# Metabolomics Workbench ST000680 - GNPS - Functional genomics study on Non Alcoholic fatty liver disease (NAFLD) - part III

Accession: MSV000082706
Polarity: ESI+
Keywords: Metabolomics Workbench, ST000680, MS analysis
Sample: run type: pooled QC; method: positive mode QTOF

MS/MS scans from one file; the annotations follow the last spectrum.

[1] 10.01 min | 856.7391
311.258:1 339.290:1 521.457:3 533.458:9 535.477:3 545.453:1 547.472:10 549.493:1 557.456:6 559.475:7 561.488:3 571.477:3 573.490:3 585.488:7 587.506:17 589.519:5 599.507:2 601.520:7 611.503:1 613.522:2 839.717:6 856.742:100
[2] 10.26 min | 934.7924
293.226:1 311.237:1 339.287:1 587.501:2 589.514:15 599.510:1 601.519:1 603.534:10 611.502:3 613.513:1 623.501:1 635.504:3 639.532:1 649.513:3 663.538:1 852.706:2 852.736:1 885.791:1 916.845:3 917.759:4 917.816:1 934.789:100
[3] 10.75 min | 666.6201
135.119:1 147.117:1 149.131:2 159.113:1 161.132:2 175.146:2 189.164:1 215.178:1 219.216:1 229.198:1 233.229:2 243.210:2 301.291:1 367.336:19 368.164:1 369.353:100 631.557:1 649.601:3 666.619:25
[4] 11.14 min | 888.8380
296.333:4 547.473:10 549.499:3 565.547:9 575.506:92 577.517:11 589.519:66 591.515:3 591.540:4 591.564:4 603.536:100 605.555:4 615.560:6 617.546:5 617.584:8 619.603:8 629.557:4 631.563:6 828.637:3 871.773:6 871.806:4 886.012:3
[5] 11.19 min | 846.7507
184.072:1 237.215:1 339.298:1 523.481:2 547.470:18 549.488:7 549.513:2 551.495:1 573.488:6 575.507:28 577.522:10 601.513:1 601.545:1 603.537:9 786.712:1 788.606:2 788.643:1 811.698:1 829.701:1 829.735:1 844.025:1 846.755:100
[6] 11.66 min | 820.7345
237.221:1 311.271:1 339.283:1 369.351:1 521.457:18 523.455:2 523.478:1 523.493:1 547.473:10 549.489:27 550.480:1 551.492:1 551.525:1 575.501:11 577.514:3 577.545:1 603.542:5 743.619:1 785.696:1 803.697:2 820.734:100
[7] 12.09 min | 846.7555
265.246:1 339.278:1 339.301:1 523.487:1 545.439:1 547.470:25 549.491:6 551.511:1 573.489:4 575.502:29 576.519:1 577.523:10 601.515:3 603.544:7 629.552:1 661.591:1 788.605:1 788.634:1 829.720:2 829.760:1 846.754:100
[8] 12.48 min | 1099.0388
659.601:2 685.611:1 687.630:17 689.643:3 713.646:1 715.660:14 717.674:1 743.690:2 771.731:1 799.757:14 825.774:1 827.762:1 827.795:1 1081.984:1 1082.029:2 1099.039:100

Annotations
1 (856.7391): Ion formula C54H98NO6+; adduct and structure open.
Peaks: 311.258 = C19H35O3+; 339.290 = C21H39O3+; 521.457 = C33H61O4+; 533.458 = C34H61O4+; 535.477 = C37H61NO+•; 545.453 = C35H61O4+; 547.472 = C35H63O4+; 557.456 = C36H61O4+; 559.475 = C36H63O4+; 561.488 = C36H65O4+; 571.477 = C37H63O4+; 573.490 = C37H65O4+; 585.488 = C38H65O4+; 587.506 = C38H67O4+; 589.519 = C38H69O4+; 599.507 = C39H67O4+; 601.520 = C39H69O4+; 611.503 = C40H67O4+; 613.522 = C40H69O4+; 839.717 = C54H95O6+ (NH3 lost); 856.742 = C54H98NO6+ (precursor)
2 (934.7924): triacylglycerol; TG 57:8; C60H100O6; [M+NH4]+.
Peaks: 293.226 = C22H29+; 311.237 = C22H31O+; 587.501 = C38H67O4+; 601.519 = C39H69O4+; 603.534 = C39H71O4+; 611.502 = C40H67O4+; 623.501 = C41H67O4+; 635.504 = C42H67O4+; 639.532 = C42H71O4+; 663.538 = C44H71O4+; 852.706 = C54H94NO6+ (C6H10 lost); 917.759 = C60H101O6+ (NH3 lost); 934.789 = C60H104NO6+ (precursor)
3 (666.6201): [M+NH4]+ of CE 18:2, C45H76O2 (rule-based lipid annotation).
Peaks: 367.336 = C27H43+; 369.353 = C27H45+; 666.619 = C45H80NO2+ (precursor)
4 (888.8380): Likely formula C57H106O5 ([M+NH4]+, ion C57H110NO5+).
Peaks: 547.473 = C35H63O4+; 575.506 = C37H67O4+; 577.517 = C37H69O4+; 589.519 = C38H69O4+; 603.536 = C39H71O4+; 617.584 = C41H77O3+; 619.603 = C41H79O3+; 631.563 = C41H75O4+
5 (846.7507): Likely formula C53H96O6 ([M+NH4]+, ion C53H100NO6+).
Peaks: 547.470 = C35H63O4+; 549.488 = C35H65O4+; 573.488 = C37H65O4+; 575.507 = C37H67O4+; 577.522 = C37H69O4+; 603.537 = C39H71O4+; 846.755 = C53H100NO6+ (precursor)
6 (820.7345): Formula C51H94O6 ([M+NH4]+), rings plus double bonds: 5. No structure assigned.
Peaks: 521.457 = C33H61O4+; 547.473 = C35H63O4+; 549.489 = C35H65O4+; 575.501 = C37H67O4+; 820.734 = C51H98NO6+ (precursor)
7 (846.7555): Ion formula C53H100NO6+; adduct and structure open. Class: Glycerolipids.
Peaks: 547.470 = C35H63O4+; 549.491 = C35H65O4+; 573.489 = C37H65O4+; 575.502 = C37H67O4+; 577.523 = C37H69O4+; 846.754 = C53H100NO6+ (precursor)
8 (1099.0388): Likely formula C71H132O6 ([M+NH4]+, ion C71H136NO6+).
Peaks: 659.601 = C43H79O4+; 685.611 = C45H81O4+; 687.630 = C45H83O4+; 689.643 = C45H85O4+; 713.646 = C47H85O4+; 715.660 = C47H87O4+; 717.674 = C47H89O4+; 743.690 = C49H91O4+; 799.757 = C53H99O4+; 1082.029 = C71H135NO5+•; 1099.039 = C71H136NO6+ (precursor)
